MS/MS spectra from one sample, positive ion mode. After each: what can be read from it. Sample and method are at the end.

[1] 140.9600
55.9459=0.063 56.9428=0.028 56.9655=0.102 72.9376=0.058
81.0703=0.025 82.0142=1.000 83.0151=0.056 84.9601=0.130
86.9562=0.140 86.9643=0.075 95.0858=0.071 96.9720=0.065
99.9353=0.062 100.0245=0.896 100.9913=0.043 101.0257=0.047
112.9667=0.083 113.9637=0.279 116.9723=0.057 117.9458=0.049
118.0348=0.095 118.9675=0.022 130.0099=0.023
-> Not annotated. Retention 1.1 min.

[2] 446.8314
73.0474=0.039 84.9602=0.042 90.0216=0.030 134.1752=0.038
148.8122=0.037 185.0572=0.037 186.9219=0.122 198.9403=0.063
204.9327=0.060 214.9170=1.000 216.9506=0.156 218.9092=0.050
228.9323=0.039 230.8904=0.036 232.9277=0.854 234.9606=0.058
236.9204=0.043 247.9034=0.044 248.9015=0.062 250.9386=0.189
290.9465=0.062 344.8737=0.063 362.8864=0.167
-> No confident match or formula. Retention 1.2 min.

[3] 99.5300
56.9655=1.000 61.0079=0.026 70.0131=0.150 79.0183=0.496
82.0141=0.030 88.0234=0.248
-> Unknown. Retention 1.2 min.

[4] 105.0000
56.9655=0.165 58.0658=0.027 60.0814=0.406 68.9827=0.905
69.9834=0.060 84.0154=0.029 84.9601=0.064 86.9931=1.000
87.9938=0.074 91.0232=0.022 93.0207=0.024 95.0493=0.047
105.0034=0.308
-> No annotation. Retention 1.2 min.

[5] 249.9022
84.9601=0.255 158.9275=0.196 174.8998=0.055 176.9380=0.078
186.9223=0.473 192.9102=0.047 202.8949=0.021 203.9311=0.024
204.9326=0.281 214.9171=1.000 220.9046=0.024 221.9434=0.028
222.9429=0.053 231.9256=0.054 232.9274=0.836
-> No confident match or formula. Retention 1.2 min.

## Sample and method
The study covers: Bacteria, Fungi
MS platform: Q Exactive Plus
Preparation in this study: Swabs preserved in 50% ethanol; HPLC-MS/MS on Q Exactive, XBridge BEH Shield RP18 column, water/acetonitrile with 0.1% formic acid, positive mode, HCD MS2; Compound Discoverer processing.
Material: building material coupon swab
Setting: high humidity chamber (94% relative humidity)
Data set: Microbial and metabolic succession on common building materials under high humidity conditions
